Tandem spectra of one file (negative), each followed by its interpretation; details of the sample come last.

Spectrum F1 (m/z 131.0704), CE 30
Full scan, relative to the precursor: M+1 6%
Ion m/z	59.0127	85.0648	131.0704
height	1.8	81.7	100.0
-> Ion formula C6H11O3-; adduct and structure open. Estimated probability 0.92. Retention time: 1.9 min.

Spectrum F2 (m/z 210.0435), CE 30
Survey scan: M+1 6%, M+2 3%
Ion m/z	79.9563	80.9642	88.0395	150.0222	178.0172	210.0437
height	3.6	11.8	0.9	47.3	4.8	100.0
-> Fragment formulas: 178.0172 C5H8NO4S-, 150.0222 C4H8NO3S-, 80.9642 HO3S-. Ion formula C6H12NO5S-; adduct and structure open. Estimated probability 1.00. Retention time: 2.0 min.

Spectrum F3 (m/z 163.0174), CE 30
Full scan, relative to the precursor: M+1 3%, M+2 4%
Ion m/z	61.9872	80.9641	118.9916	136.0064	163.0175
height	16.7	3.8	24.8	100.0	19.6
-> Fragments: 136.0064 C3H6NO3S-, 118.9916 C2H3N2O2S-. Ion formula C4H7N2O3S-; adduct and structure open. Estimated probability 0.99. Retention time: 2.7 min.

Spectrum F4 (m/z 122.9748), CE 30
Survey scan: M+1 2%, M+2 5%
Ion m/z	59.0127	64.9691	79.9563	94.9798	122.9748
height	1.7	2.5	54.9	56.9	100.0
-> Fragments: 94.9798 CH3O3S-, 64.9691 HO2S-. Likely formula C2H4O4S ([M-H]-, ion C2H3O4S-). Estimated probability 1.00. Retention time: 2.8 min.
Possible structures for C2H4O4S [M-H]- (probability): 0.39 Sulfoacetaldehyde, O=CCS(=O)(=O)O; 0.04 oxirane-2-sulfonic acid, O=S(=O)(O)C1CO1; 0.57 other

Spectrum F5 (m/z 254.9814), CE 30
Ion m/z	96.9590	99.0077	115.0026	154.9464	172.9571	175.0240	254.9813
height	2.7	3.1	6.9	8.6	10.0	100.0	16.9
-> Fragments: 175.0240 C6H7O6-, 115.0026 C4H3O4-. Likely formula C6H8O9S ([M-H]-, ion C6H7O9S-). Estimated probability 0.97. Retention time: 3.1 min.
Possible structures for C6H8O9S [M-H]- (probability): 0.26 ascorbic acid 2-sulfate, O=C1OC(C(O)CO)C(O)=C1OS(=O)(=O)O; 0.08 Ascorbic acid 3-sulfate, O=C1OC(C(O)CO)C(OS(=O)(=O)O)=C1O; 0.66 other

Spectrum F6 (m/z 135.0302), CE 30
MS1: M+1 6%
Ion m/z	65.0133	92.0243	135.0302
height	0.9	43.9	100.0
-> Ion formula C5H3N4O-; adduct and structure open. Estimated probability 0.92. Retention time: 3.2 min.

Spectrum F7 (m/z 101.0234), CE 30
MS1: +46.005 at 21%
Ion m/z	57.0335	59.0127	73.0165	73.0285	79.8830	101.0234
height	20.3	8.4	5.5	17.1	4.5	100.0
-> Fragments: 73.0285 C3H5O2-, 57.0335 C3H5O-. Ion formula C4H5O3-; adduct and structure open. Estimated probability 0.91. Retention time: 4.6 min.

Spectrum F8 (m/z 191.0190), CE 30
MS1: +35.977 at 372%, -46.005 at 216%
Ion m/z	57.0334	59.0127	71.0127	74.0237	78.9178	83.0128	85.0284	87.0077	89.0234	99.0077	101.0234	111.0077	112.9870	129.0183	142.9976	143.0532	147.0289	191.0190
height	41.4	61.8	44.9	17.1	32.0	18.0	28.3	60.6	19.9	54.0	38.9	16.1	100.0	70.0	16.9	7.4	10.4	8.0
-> Peaks explained: 129.0183 C5H5O4-, 112.9870 C4HO4-, 59.0127 C2H3O2-. Ion formula C6H7O7-; adduct and structure open. Estimated probability 0.94. Retention time: 4.7 min.

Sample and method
Sample origin: Mus musculus
Acquired on: Thermo Q Exactive HF-X Orbitrap
Study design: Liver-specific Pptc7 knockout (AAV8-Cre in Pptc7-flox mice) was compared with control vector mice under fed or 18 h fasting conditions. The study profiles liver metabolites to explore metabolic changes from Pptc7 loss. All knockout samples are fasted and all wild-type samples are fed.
Sample metadata: method: HILIC negative mode; extract: acetonitrile/methanol/water 4/4/2; material: Liver; genotype: hepatic Pptc7 knockout; treatment: fasting 18 h
Title: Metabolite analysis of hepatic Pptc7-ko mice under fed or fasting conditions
